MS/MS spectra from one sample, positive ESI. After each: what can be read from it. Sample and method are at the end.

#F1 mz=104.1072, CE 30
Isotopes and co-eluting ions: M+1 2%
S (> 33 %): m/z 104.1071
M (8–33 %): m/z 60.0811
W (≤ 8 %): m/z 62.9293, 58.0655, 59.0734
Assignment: Choline, C[N+](C)(C)CCO; C5H14NO, [M]+. No standard was run. (p = 0.91). It comes off at 339 s.
Peak formulas, by exact mass: m/z 104.1071 precursor | m/z 60.0811 C3H10N+ protonated trimethylamine | m/z 58.0655 C3H8N+ dimethyliminium
Chance of each structure for C5H14NO [M]+: Choline, C[N+](C)(C)CCO (0.91) | none of these (0.09)

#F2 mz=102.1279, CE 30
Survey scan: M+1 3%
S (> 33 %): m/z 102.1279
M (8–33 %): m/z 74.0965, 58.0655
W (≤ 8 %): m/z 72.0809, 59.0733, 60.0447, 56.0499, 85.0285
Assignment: The ion is C6H16N+. (p = 1.00). It comes off at 340 s.
Peak formulas, by exact mass: m/z 102.1279 precursor | m/z 74.0965 C4H12N+ (C2H4 lost) | m/z 72.0809 C4H10N+ (C2H6 lost) | m/z 58.0655 C3H8N+ (C3H8 lost)

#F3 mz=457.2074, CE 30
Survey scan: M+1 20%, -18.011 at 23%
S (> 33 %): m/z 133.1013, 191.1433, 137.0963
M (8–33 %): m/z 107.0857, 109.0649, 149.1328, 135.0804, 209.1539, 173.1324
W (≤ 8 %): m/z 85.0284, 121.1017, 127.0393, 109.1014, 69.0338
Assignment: The ion is C22H33O10+. Class: Fatty Acyls. (p = 1.00). It comes off at 341 s.
Peak formulas, by exact mass: m/z 209.1539 C13H21O2+ | m/z 191.1433 C13H19O+ | m/z 173.1324 C13H17+ | m/z 149.1328 C11H17+ | m/z 137.0963 C9H13O+ | m/z 135.0804 C9H11O+ | m/z 133.1013 C10H13+ | m/z 121.1017 C9H13+ | m/z 109.0649 C7H9O+ | m/z 107.0857 C8H11+ | m/z 85.0284 C4H5O2+

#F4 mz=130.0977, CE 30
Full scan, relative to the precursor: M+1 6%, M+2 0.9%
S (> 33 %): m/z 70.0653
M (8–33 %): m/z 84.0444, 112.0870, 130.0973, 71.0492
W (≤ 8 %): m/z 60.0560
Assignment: C5H12N3O+; most likely C5H11N3O as [M+H]+. No structure assigned. (p = 0.87). It comes off at 339 s.
Peak formulas, by exact mass: m/z 130.0973 precursor | m/z 112.0870 C5H10N3+ (H2O lost) | m/z 84.0444 C4H6NO+ (CH6N2 lost) | m/z 71.0492 C4H7O+ (CH5N3 lost) | m/z 70.0653 C4H8N+ (CH4N2O lost)
Chance of each structure for C5H11N3O [M+H]+: 4-guanidinobutanal, N=C(N)NCCCC=O (0.18) | 2-hydroxypyrrolidine-1-carboximidamide, N=C(N)N1CCCC1O (0.15) | none of these (0.67)

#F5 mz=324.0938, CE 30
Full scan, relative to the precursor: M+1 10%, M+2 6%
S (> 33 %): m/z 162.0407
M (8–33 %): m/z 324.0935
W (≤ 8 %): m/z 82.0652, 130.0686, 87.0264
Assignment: Best ion formula, uncertain: C12H22NO5S2+. (p = 0.84). It comes off at 341 s.
Peak formulas, by exact mass: m/z 324.0935 precursor | m/z 162.0407 C6H12NS2+ | m/z 130.0686 C6H12NS+ | m/z 87.0264 C4H7S+ | m/z 82.0652 C5H8N+

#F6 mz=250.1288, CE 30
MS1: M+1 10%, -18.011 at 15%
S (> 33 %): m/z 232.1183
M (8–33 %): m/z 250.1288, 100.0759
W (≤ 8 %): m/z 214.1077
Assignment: C10H20NO6+; most likely C10H19NO6 as [M+H]+. No structure assigned. (p = 0.99). It comes off at 341 s.
Peak formulas, by exact mass: m/z 250.1288 precursor | m/z 232.1183 C10H18NO5+ (H2O lost) | m/z 214.1077 C10H16NO4+ (2 H2O lost) | m/z 100.0759 C5H10NO+
Chance of each structure for C10H19NO6 [M+H]+: 1-deoxy-1-(4-morpholinyl)-alpha-d-fructopyranose, OC1COC(O)(CN2CCOCC2)C(O)C1O (0.25) | OCC1OC(O)(CN2CCOCC2)C(O)C1O (0.08) | OCC1OC(O)C(N2CCOCC2)C(O)C1O (in silico) (0.03) | none of these (0.64)

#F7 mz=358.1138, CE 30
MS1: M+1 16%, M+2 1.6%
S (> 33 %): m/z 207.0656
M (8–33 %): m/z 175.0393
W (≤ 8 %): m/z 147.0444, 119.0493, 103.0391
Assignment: The ion is C15H20NO9+. (p = 0.99). It comes off at 341 s.
Peak formulas, by exact mass: m/z 207.0656 C11H11O4+ | m/z 175.0393 C10H7O3+ | m/z 147.0444 C9H7O2+

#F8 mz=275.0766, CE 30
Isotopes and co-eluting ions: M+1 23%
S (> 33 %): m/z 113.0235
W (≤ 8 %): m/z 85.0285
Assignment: The ion is C11H15O8+. (p = 0.99). It comes off at 340 s.
Peak formulas, by exact mass: m/z 113.0235 C5H5O3+ | m/z 85.0285 C4H5O2+

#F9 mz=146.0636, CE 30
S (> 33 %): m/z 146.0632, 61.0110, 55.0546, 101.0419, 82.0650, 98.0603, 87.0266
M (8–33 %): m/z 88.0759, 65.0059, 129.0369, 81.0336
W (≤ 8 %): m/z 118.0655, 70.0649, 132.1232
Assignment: The ion is C6H12NOS+. Class: Sulfoxides. (p = 1.00). It comes off at 341 s.
Peak formulas, by exact mass: m/z 146.0632 precursor | m/z 129.0369 C6H9OS+ (NH3 lost) | m/z 101.0419 C5H9S+ (CH3NO lost) | m/z 98.0603 C5H8NO+ (CH4S lost) | m/z 88.0759 C4H10NO+ (C2H2S lost) | m/z 87.0266 C4H7S+ (C2H5NO lost) | m/z 82.0650 C5H8N+ (CH4OS lost) | m/z 81.0336 C5H5O+ (CH7NS lost) | m/z 70.0649 C4H8N+ (C2H4OS lost) | m/z 65.0059 CH5OS+ (C5H7N lost) | m/z 61.0110 C2H5S+ (C4H7NO lost) | m/z 55.0546 C4H7+ (C2H5NOS lost)

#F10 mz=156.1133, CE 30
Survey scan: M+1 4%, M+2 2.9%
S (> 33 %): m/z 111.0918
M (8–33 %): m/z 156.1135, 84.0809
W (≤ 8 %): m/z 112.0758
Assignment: The ion is C7H14N3O+. Class: Carboxylic acids and derivatives. (p = 0.98). It comes off at 339 s.
Peak formulas, by exact mass: m/z 156.1135 precursor | m/z 112.0758 C6H10NO+ (CH4N2 lost) | m/z 111.0918 C6H11N2+ (CH3NO lost) | m/z 84.0809 C5H10N+ (C2H4N2O lost)

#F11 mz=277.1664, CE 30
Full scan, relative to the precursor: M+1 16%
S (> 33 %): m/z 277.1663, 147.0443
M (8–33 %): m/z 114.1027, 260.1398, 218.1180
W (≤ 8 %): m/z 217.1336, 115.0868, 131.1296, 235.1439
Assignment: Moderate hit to Coumaroyl agmatine, NC(N)=NCCCCNC(=O)C=Cc1ccc(O)cc1; C14H20N4O2 as [M+H]+. The formula is firmer than the structure. It comes off at 340 s.
Peak formulas, by exact mass: m/z 277.1663 precursor | m/z 260.1398 C14H18N3O2+ (NH3 lost) | m/z 235.1439 C13H19N2O2+ (CH2N2 lost) | m/z 218.1180 C13H16NO2+ (CH5N3 lost) | m/z 217.1336 C13H17N2O+ (CH4N2O lost) | m/z 147.0443 C9H7O2+ | m/z 131.1296 C5H15N4+ | m/z 115.0868 C5H11N2O+ | m/z 114.1027 C5H12N3+

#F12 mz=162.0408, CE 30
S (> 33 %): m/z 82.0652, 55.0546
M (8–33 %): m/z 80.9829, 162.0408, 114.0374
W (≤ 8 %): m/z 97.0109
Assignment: The ion is C6H12NS2+. (p = 0.99). It comes off at 341 s.
Peak formulas, by exact mass: m/z 162.0408 precursor | m/z 114.0374 C5H8NS+ (CH4S lost) | m/z 82.0652 C5H8N+ (CH4S2 lost) | m/z 80.9829 CH5S2+ (C5H7N lost) | m/z 55.0546 C4H7+

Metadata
Species: Arabidopsis thaliana
Acquired on: Thermo Q Exactive HF hybrid Orbitrap
Sample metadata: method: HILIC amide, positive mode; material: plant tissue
Project: Arabidopsis Nit1 knockout metabolomics
